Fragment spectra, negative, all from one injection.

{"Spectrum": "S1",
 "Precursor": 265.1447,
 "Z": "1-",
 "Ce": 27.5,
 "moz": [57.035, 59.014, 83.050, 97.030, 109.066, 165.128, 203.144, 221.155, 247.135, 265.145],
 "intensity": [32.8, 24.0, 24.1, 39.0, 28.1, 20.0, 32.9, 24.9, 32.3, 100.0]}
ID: The ion is C15H21O4-. Likely class: Prenol lipids. Estimated probability 1.00.
Fragment ions: 57.035 = C3H5O-; 59.014 = C2H3O2-; 83.050 = C5H7O-; 97.030 = C5H5O2-; 109.066 = C7H9O-; 165.128 = C11H17O-; 203.144 = C14H19O- (loss of CH2O3); 221.155 = C14H21O2- (loss of CO2); 247.135 = C15H19O3- (loss of H2O); 265.145 = C15H21O4- (precursor)

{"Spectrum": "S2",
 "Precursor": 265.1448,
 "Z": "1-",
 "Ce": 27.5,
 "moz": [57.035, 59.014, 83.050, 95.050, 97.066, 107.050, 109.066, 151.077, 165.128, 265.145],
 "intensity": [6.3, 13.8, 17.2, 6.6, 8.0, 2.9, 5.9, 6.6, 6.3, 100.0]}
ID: The ion is C15H21O4-. Estimated probability 1.00.
Fragment ions: 57.035 = C3H5O-; 59.014 = C2H3O2-; 83.050 = C5H7O-; 95.050 = C6H7O-; 97.066 = C6H9O-; 107.050 = C7H7O-; 109.066 = C7H9O-; 151.077 = C9H11O2-; 165.128 = C11H17O-; 265.145 = C15H21O4- (precursor)

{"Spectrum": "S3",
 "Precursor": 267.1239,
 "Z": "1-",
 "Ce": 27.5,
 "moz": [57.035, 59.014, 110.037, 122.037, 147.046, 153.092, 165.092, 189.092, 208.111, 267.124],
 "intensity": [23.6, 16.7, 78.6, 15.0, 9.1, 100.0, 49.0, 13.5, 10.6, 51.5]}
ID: C14H19O5-; most likely C14H20O5 as [M-H]-. No structure assigned. Estimated probability 0.98.
Fragment ions: 57.035 = C3H5O-; 59.014 = C2H3O2-; 110.037 = C6H6O2-•; 122.037 = C7H6O2-•; 147.046 = C9H7O2-; 153.092 = C9H13O2-; 165.092 = C10H13O2-; 189.092 = C12H13O2- (loss of C2H6O3); 208.111 = C12H16O3-•; 267.124 = C14H19O5- (precursor)

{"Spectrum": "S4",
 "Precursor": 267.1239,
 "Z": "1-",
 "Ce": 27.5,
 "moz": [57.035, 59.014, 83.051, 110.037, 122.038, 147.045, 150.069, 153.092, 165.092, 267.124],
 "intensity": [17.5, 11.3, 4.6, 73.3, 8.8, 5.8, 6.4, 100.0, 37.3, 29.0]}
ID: C14H19O5-; most likely C14H20O5 as [M-H]-. No structure assigned. Estimated probability 0.98.
Fragment ions: 57.035 = C3H5O-; 59.014 = C2H3O2-; 83.051 = C5H7O-; 110.037 = C6H6O2-•; 147.045 = C9H7O2-; 153.092 = C9H13O2-; 165.092 = C10H13O2-; 267.124 = C14H19O5- (precursor)

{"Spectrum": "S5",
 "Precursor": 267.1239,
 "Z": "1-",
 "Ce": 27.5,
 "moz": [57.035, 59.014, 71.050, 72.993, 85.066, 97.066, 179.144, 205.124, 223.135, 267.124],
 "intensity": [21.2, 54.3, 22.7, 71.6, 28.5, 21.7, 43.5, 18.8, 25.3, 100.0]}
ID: C14H19O5-; most likely C14H20O5 as [M-H]-. No structure assigned. Estimated probability 0.92.
Fragment ions: 57.035 = C3H5O-; 59.014 = C2H3O2-; 71.050 = C4H7O-; 72.993 = C2HO3-; 85.066 = C5H9O-; 97.066 = C6H9O-; 179.144 = C12H19O- (loss of C2O4); 205.124 = C13H17O2- (loss of CH2O3); 223.135 = C13H19O3- (loss of CO2); 267.124 = C14H19O5- (precursor)

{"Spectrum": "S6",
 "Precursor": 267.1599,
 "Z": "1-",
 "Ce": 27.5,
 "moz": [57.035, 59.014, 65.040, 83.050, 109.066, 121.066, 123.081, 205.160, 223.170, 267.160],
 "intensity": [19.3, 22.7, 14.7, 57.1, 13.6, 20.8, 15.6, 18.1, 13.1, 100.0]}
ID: The ion is C15H23O4-. Estimated probability 1.00.
Fragment ions: 57.035 = C3H5O-; 59.014 = C2H3O2-; 65.040 = C5H5-; 83.050 = C5H7O-; 109.066 = C7H9O-; 121.066 = C8H9O-; 123.081 = C8H11O-; 205.160 = C14H21O- (loss of CH2O3); 223.170 = C14H23O2- (loss of CO2); 267.160 = C15H23O4- (precursor)

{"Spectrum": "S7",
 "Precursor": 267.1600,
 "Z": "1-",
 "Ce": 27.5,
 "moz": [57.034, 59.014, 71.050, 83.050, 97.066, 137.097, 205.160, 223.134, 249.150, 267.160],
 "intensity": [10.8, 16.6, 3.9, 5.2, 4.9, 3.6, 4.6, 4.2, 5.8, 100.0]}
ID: The ion is C15H23O4-. Estimated probability 1.00.
Fragment ions: 57.034 = C3H5O-; 59.014 = C2H3O2-; 71.050 = C4H7O-; 83.050 = C5H7O-; 97.066 = C6H9O-; 137.097 = C9H13O-; 205.160 = C14H21O- (loss of CH2O3); 223.134 = C13H19O3- (loss of C2H4O); 249.150 = C15H21O3- (loss of H2O); 267.160 = C15H23O4- (precursor)

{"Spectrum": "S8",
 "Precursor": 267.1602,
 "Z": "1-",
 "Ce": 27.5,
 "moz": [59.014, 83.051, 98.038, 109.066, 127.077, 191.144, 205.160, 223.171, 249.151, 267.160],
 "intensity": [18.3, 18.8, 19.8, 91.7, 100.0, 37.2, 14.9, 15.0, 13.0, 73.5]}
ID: The ion is C15H23O4-. Estimated probability 1.00.
Fragment ions: 59.014 = C2H3O2-; 83.051 = C5H7O-; 109.066 = C7H9O-; 127.077 = C7H11O2-; 191.144 = C13H19O- (loss of C2H4O3); 205.160 = C14H21O- (loss of CH2O3); 223.171 = C14H23O2- (loss of CO2); 249.151 = C15H21O3- (loss of H2O); 267.160 = C15H23O4- (precursor)

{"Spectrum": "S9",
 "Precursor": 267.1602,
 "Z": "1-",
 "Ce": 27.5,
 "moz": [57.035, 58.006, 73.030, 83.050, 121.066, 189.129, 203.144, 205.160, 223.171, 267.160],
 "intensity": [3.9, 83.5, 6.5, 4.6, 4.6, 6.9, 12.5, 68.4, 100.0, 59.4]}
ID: The ion is C15H23O4-. Estimated probability 1.00.
Fragment ions: 73.030 = C3H5O2-; 83.050 = C5H7O-; 121.066 = C8H9O-; 189.129 = C13H17O- (loss of C2H6O3); 203.144 = C14H19O- (loss of CH2O2 + H2O); 205.160 = C14H21O- (loss of CH2O3); 223.171 = C14H23O2- (loss of CO2); 267.160 = C15H23O4- (precursor)

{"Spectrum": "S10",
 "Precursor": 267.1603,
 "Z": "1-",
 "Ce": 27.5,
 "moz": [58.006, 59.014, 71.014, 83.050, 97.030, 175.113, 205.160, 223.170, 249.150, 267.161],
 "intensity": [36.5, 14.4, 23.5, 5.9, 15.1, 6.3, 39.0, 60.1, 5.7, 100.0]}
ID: Level 4: C15H23O4-.
Fragment ions: 59.014 = C2H3O2-; 71.014 = C3H3O2-; 83.050 = C5H7O-; 97.030 = C5H5O2-; 175.113 = C12H15O- (loss of C3H8O3); 205.160 = C14H21O- (loss of CH2O3); 223.170 = C14H23O2- (loss of CO2); 249.150 = C15H21O3- (loss of H2O); 267.161 = C15H23O4- (precursor)

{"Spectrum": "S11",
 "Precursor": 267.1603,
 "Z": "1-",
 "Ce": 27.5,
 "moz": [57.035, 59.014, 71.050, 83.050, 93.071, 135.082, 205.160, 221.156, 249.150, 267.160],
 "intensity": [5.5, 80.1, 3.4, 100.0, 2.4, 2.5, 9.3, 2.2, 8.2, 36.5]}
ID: The ion is C15H23O4-. Estimated probability 1.00.
Fragment ions: 57.035 = C3H5O-; 59.014 = C2H3O2-; 83.050 = C5H7O-; 205.160 = C14H21O- (loss of CH2O3); 249.150 = C15H21O3- (loss of H2O); 267.160 = C15H23O4- (precursor)

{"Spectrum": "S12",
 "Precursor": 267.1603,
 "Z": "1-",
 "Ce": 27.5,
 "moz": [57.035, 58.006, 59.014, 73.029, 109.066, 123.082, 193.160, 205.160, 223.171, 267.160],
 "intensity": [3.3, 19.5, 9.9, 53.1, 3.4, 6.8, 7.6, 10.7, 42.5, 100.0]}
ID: The ion is C15H23O4-. Estimated probability 1.00.
Fragment ions: 57.035 = C3H5O-; 59.014 = C2H3O2-; 73.029 = C3H5O2-; 109.066 = C7H9O-; 123.082 = C8H11O-; 193.160 = C13H21O- (loss of C2H2O3); 205.160 = C14H21O- (loss of CH2O3); 223.171 = C14H23O2- (loss of CO2); 267.160 = C15H23O4- (precursor)

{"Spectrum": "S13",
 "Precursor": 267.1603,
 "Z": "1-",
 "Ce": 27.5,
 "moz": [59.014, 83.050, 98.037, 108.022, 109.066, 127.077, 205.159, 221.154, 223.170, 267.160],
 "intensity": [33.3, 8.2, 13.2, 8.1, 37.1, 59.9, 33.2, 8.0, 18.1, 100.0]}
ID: The ion is C15H23O4-. Estimated probability 1.00.
Fragment ions: 59.014 = C2H3O2-; 83.050 = C5H7O-; 108.022 = C6H4O2-•; 109.066 = C7H9O-; 127.077 = C7H11O2-; 205.159 = C14H21O- (loss of CH2O3); 221.154 = C14H21O2- (loss of CH2O2); 223.170 = C14H23O2- (loss of CO2); 267.160 = C15H23O4- (precursor)

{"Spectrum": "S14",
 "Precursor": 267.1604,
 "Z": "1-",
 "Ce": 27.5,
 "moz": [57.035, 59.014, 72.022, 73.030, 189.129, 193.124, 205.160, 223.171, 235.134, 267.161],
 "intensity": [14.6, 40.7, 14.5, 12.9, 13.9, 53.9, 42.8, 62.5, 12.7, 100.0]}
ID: The ion is C15H23O4-. Estimated probability 1.00.
Fragment ions: 57.035 = C3H5O-; 59.014 = C2H3O2-; 73.030 = C3H5O2-; 189.129 = C13H17O- (loss of C2H6O3); 193.124 = C12H17O2- (loss of C3H6O2); 205.160 = C14H21O- (loss of CH2O3); 223.171 = C14H23O2- (loss of CO2); 235.134 = C14H19O3- (loss of CH4O); 267.161 = C15H23O4- (precursor)

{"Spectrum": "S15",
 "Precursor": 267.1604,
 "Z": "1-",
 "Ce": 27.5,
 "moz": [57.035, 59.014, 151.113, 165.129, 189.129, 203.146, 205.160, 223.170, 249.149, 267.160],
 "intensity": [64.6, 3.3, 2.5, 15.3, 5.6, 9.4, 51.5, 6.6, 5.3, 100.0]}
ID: The ion is C15H23O4-. Estimated probability 1.00.
Fragment ions: 57.035 = C3H5O-; 59.014 = C2H3O2-; 165.129 = C11H17O-; 189.129 = C13H17O- (loss of C2H6O3); 205.160 = C14H21O- (loss of CH2O3); 223.170 = C14H23O2- (loss of CO2); 249.149 = C15H21O3- (loss of H2O); 267.160 = C15H23O4- (precursor)

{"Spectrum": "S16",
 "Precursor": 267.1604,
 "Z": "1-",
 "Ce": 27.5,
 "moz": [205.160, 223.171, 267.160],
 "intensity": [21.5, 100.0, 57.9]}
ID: The ion is C15H23O4-. Estimated probability 1.00.
Fragment ions: 205.160 = C14H21O- (loss of CH2O3); 223.171 = C14H23O2- (loss of CO2); 267.160 = C15H23O4- (precursor)

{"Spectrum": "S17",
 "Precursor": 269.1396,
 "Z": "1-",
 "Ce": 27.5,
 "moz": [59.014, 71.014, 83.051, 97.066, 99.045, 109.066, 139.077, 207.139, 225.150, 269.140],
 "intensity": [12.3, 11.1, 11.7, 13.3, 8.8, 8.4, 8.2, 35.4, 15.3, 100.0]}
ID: The ion is C14H21O5-. Estimated probability 1.00.
Fragment ions: 59.014 = C2H3O2-; 71.014 = C3H3O2-; 83.051 = C5H7O-; 97.066 = C6H9O-; 99.045 = C5H7O2-; 109.066 = C7H9O-; 139.077 = C8H11O2-; 207.139 = C13H19O2- (loss of CH2O3); 225.150 = C13H21O3- (loss of CO2); 269.140 = C14H21O5- (precursor)

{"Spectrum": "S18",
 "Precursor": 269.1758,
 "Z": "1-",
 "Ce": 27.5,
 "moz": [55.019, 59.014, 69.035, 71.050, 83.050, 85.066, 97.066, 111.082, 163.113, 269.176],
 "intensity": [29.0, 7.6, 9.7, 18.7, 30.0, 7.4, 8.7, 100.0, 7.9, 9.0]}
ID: C15H25O4-; most likely C15H26O4 as [M-H]-. No structure assigned. Estimated probability 0.94.
Fragment ions: 55.019 = C3H3O-; 59.014 = C2H3O2-; 69.035 = C4H5O-; 71.050 = C4H7O-; 83.050 = C5H7O-; 85.066 = C5H9O-; 97.066 = C6H9O-; 111.082 = C7H11O-; 163.113 = C11H15O-; 269.176 = C15H25O4- (precursor)

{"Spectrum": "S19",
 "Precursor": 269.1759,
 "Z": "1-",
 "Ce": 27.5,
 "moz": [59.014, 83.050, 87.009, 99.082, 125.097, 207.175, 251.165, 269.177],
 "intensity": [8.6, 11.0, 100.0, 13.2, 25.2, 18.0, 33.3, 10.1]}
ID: C15H25O4-; most likely C15H26O4 as [M-H]-. No structure assigned. Estimated probability 0.99.
Fragment ions: 59.014 = C2H3O2-; 83.050 = C5H7O-; 87.009 = C3H3O3-; 99.082 = C6H11O-; 125.097 = C8H13O-; 207.175 = C14H23O- (loss of CH2O3); 251.165 = C15H23O3- (loss of H2O); 269.177 = C15H25O4- (precursor)

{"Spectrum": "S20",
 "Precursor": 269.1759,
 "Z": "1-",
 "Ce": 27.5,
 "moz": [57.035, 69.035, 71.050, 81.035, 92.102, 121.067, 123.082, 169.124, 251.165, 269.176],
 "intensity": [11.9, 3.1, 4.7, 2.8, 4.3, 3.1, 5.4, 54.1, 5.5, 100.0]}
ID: C15H25O4-; most likely C15H26O4 as [M-H]-. No structure assigned. Estimated probability 0.96.
Fragment ions: 57.035 = C3H5O-; 69.035 = C4H5O-; 71.050 = C4H7O-; 81.035 = C5H5O-; 121.067 = C8H9O-; 123.082 = C8H11O-; 169.124 = C10H17O2-; 251.165 = C15H23O3- (loss of H2O); 269.176 = C15H25O4- (precursor)

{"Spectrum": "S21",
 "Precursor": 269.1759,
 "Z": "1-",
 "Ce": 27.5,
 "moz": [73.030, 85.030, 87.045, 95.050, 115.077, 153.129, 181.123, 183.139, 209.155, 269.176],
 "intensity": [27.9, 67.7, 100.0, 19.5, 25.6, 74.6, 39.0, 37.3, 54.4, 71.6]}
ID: The ion is C15H25O4-. Estimated probability 1.00.
Fragment ions: 73.030 = C3H5O2-; 85.030 = C4H5O2-; 87.045 = C4H7O2-; 95.050 = C6H7O-; 115.077 = C6H11O2-; 153.129 = C10H17O-; 181.123 = C11H17O2- (loss of C4H8O2); 183.139 = C11H19O2- (loss of C4H6O2); 209.155 = C13H21O2- (loss of C2H4O2); 269.176 = C15H25O4- (precursor)

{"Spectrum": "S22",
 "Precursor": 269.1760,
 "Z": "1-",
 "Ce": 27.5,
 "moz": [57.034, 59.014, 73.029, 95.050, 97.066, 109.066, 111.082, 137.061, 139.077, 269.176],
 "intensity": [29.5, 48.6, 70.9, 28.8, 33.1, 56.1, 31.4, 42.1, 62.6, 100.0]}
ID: C15H25O4-; most likely C15H26O4 as [M-H]-. No structure assigned. Estimated probability 0.97.
Fragment ions: 57.034 = C3H5O-; 59.014 = C2H3O2-; 73.029 = C3H5O2-; 95.050 = C6H7O-; 97.066 = C6H9O-; 109.066 = C7H9O-; 111.082 = C7H11O-; 137.061 = C8H9O2-; 139.077 = C8H11O2-; 269.176 = C15H25O4- (precursor)

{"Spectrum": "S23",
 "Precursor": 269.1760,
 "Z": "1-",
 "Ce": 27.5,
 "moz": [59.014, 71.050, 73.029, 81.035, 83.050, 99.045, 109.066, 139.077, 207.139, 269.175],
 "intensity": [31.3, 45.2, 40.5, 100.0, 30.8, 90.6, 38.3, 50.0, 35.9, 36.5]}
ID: C15H25O4-; most likely C15H26O4 as [M-H]-. No structure assigned. Estimated probability 0.97.
Fragment ions: 59.014 = C2H3O2-; 71.050 = C4H7O-; 73.029 = C3H5O2-; 81.035 = C5H5O-; 83.050 = C5H7O-; 99.045 = C5H7O2-; 109.066 = C7H9O-; 139.077 = C8H11O2-; 207.139 = C13H19O2- (loss of C2H6O2); 269.175 = C15H25O4- (precursor)

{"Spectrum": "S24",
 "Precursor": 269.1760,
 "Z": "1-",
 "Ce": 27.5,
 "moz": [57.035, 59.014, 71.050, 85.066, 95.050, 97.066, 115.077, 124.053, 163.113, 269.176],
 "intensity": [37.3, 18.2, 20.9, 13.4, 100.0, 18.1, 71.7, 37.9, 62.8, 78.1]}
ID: The ion is C15H25O4-. Estimated probability 1.00.
Fragment ions: 57.035 = C3H5O-; 59.014 = C2H3O2-; 71.050 = C4H7O-; 85.066 = C5H9O-; 95.050 = C6H7O-; 97.066 = C6H9O-; 115.077 = C6H11O2-; 124.053 = C7H8O2-•; 163.113 = C11H15O-; 269.176 = C15H25O4- (precursor)

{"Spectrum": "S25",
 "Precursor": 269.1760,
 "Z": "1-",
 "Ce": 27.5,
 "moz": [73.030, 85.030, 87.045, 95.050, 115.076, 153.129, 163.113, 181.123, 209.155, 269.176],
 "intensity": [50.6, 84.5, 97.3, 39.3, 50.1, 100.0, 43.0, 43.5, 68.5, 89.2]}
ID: The ion is C15H25O4-. Estimated probability 1.00.
Fragment ions: 73.030 = C3H5O2-; 85.030 = C4H5O2-; 87.045 = C4H7O2-; 95.050 = C6H7O-; 115.076 = C6H11O2-; 153.129 = C10H17O-; 163.113 = C11H15O-; 181.123 = C11H17O2- (loss of C4H8O2); 209.155 = C13H21O2- (loss of C2H4O2); 269.176 = C15H25O4- (precursor)

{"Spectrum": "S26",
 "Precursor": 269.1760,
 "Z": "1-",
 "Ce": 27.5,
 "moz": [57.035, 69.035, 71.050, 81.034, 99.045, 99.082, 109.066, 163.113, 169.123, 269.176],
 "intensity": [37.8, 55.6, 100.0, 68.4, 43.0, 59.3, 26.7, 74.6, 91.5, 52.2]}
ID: C15H25O4-; most likely C15H26O4 as [M-H]-. No structure assigned. Estimated probability 0.99.
Fragment ions: 57.035 = C3H5O-; 69.035 = C4H5O-; 71.050 = C4H7O-; 81.034 = C5H5O-; 99.045 = C5H7O2-; 99.082 = C6H11O-; 109.066 = C7H9O-; 163.113 = C11H15O-; 169.123 = C10H17O2-; 269.176 = C15H25O4- (precursor)

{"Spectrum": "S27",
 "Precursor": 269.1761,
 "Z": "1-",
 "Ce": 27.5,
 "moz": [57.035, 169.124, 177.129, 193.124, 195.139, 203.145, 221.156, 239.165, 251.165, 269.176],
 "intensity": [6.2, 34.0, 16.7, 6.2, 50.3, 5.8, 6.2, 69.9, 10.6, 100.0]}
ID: The ion is C15H25O4-. Estimated probability 1.00.
Fragment ions: 57.035 = C3H5O-; 169.124 = C10H17O2-; 177.129 = C12H17O- (loss of C3H8O3); 193.124 = C12H17O2- (loss of C3H8O2); 195.139 = C12H19O2- (loss of C3H6O2); 203.145 = C14H19O- (loss of CH6O3); 239.165 = C14H23O3- (loss of CH2O); 251.165 = C15H23O3- (loss of H2O); 269.176 = C15H25O4- (precursor)

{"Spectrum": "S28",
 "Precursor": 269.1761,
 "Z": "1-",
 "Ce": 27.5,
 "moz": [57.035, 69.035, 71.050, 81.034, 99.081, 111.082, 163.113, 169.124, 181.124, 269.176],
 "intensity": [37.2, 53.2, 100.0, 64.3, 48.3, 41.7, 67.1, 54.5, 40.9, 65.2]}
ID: C15H25O4-; most likely C15H26O4 as [M-H]-. No structure assigned. Estimated probability 0.99.
Fragment ions: 57.035 = C3H5O-; 69.035 = C4H5O-; 71.050 = C4H7O-; 81.034 = C5H5O-; 99.081 = C6H11O-; 111.082 = C7H11O-; 163.113 = C11H15O-; 169.124 = C10H17O2-; 181.124 = C11H17O2- (loss of C4H8O2); 269.176 = C15H25O4- (precursor)

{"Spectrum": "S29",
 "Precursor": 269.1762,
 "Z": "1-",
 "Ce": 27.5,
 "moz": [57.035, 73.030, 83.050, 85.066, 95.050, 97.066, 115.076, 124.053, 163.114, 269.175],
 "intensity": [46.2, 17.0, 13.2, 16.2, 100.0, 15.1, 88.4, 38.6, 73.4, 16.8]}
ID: C15H25O4-; most likely C15H26O4 as [M-H]-. No structure assigned. Estimated probability 0.96.
Fragment ions: 57.035 = C3H5O-; 73.030 = C3H5O2-; 83.050 = C5H7O-; 85.066 = C5H9O-; 95.050 = C6H7O-; 97.066 = C6H9O-; 115.076 = C6H11O2-; 124.053 = C7H8O2-•; 163.114 = C11H15O-; 269.175 = C15H25O4- (precursor)

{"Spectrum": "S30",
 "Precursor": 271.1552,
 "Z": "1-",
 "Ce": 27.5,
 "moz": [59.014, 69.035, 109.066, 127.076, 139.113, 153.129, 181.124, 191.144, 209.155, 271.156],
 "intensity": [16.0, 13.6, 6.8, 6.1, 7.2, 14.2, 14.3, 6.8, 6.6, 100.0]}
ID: The ion is C14H23O5-. Estimated probability 1.00.
Fragment ions: 59.014 = C2H3O2-; 69.035 = C4H5O-; 109.066 = C7H9O-; 127.076 = C7H11O2-; 139.113 = C9H15O-; 153.129 = C10H17O-; 181.124 = C11H17O2- (loss of C3H6O3); 191.144 = C13H19O- (loss of CH4O4); 209.155 = C13H21O2- (loss of CH2O3); 271.156 = C14H23O5- (precursor)

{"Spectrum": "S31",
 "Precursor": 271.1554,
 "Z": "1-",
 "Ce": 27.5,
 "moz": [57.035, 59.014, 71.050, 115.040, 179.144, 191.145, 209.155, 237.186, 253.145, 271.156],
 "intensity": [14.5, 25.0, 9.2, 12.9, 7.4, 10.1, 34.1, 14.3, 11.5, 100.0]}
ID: The ion is C14H23O5-. Estimated probability 0.99.
Fragment ions: 57.035 = C3H5O-; 59.014 = C2H3O2-; 71.050 = C4H7O-; 115.040 = C5H7O3-; 179.144 = C12H19O- (loss of C2H4O4); 191.145 = C13H19O- (loss of CH4O4); 209.155 = C13H21O2- (loss of CH2O3); 253.145 = C14H21O4- (loss of H2O); 271.156 = C14H23O5- (precursor)

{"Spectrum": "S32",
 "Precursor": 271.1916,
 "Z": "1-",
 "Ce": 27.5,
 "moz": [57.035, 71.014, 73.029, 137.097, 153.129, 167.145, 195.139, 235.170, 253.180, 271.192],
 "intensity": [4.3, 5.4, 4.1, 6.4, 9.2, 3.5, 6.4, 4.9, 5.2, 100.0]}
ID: C15H27O4-; most likely C15H28O4 as [M-H]-. No structure assigned. Likely class: Prenol lipids. Estimated probability 0.98.
Possible structures for C15H28O4 [M-H]- (probability): CC(C)C1CCC2(C)C(O)C(O)CC(C)(O)C2C1O (0.37); other (0.63)
Fragment ions: 57.035 = C3H5O-; 71.014 = C3H3O2-; 73.029 = C3H5O2-; 137.097 = C9H13O-; 153.129 = C10H17O-; 167.145 = C11H19O-; 195.139 = C12H19O2- (loss of C3H8O2); 235.170 = C15H23O2- (loss of 2 H2O); 271.192 = C15H27O4- (precursor)

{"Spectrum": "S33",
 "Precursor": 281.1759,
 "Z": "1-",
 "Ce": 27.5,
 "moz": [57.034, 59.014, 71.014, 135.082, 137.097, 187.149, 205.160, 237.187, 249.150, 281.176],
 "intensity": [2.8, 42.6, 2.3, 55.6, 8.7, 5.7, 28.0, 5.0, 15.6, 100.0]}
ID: C16H25O4-; most likely C16H26O4 as [M-H]-. No structure assigned. Estimated probability 0.98.
Fragment ions: 57.034 = C3H5O-; 59.014 = C2H3O2-; 71.014 = C3H3O2-; 135.082 = C9H11O-; 137.097 = C9H13O-; 187.149 = C14H19- (loss of C2H6O4); 205.160 = C14H21O- (loss of C2H4O3); 237.187 = C15H25O2- (loss of CO2); 249.150 = C15H21O3- (loss of CH4O); 281.176 = C16H25O4- (precursor)

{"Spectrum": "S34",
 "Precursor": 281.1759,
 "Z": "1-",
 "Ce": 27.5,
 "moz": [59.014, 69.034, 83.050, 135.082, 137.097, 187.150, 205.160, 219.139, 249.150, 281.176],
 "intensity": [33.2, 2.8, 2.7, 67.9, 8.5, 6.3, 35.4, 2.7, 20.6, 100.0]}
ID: C16H25O4-; most likely C16H26O4 as [M-H]-. No structure assigned. Estimated probability 0.99.
Fragment ions: 59.014 = C2H3O2-; 69.034 = C4H5O-; 135.082 = C9H11O-; 137.097 = C9H13O-; 187.150 = C14H19- (loss of C2H6O4); 205.160 = C14H21O- (loss of C2H4O3); 249.150 = C15H21O3- (loss of CH4O); 281.176 = C16H25O4- (precursor)

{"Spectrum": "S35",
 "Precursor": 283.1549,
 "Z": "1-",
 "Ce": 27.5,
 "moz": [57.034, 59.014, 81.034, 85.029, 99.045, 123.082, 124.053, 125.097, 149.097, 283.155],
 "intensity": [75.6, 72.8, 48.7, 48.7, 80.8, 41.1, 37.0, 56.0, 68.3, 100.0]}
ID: C15H23O5-; most likely C15H24O5 as [M-H]-. No structure assigned. Estimated probability 0.97.
Fragment ions: 57.034 = C3H5O-; 59.014 = C2H3O2-; 81.034 = C5H5O-; 85.029 = C4H5O2-; 99.045 = C5H7O2-; 123.082 = C8H11O-; 124.053 = C7H8O2-•; 125.097 = C8H13O-; 149.097 = C10H13O-; 283.155 = C15H23O5- (precursor)

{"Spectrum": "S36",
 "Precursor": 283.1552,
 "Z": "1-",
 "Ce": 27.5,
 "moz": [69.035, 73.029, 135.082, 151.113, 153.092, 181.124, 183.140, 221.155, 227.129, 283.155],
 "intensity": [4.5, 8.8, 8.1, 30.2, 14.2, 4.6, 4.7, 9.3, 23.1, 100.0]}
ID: C15H23O5-; most likely C15H24O5 as [M-H]-. No structure assigned. Estimated probability 0.98.
Fragment ions: 69.035 = C4H5O-; 73.029 = C3H5O2-; 135.082 = C9H11O-; 151.113 = C10H15O-; 153.092 = C9H13O2-; 181.124 = C11H17O2-; 183.140 = C11H19O2-; 221.155 = C14H21O2- (loss of CH2O3); 227.129 = C12H19O4- (loss of C3H4O); 283.155 = C15H23O5- (precursor)

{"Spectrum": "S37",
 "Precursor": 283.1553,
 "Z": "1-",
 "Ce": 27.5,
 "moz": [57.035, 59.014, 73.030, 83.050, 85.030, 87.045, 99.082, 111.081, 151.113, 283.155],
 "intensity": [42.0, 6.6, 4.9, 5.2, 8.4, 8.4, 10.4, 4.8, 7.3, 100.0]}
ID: C15H23O5-; most likely C15H24O5 as [M-H]-. No structure assigned. Estimated probability 0.99.
Fragment ions: 57.035 = C3H5O-; 59.014 = C2H3O2-; 73.030 = C3H5O2-; 83.050 = C5H7O-; 85.030 = C4H5O2-; 87.045 = C4H7O2-; 99.082 = C6H11O-; 111.081 = C7H11O-; 151.113 = C10H15O-; 283.155 = C15H23O5- (precursor)

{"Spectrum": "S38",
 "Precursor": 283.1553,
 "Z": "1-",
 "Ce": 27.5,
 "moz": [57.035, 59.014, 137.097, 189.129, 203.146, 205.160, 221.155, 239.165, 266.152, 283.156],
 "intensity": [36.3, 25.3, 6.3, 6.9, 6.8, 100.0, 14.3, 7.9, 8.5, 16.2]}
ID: C15H23O5-; most likely C15H24O5 as [M-H]-. No structure assigned. Likely class: Prenol lipids. Estimated probability 0.99.
Fragment ions: 57.035 = C3H5O-; 59.014 = C2H3O2-; 137.097 = C9H13O-; 189.129 = C13H17O- (loss of C2H6O4); 205.160 = C14H21O- (loss of CH2O4); 221.155 = C14H21O2- (loss of CH2O3); 239.165 = C14H23O3- (loss of CO2); 283.156 = C15H23O5- (precursor)

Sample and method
Source given for the study: Illicium henryi
Instrument: Q Exactive
Title: Reference metabolome of Illicium henryi, several tissues, redundant spectra removed
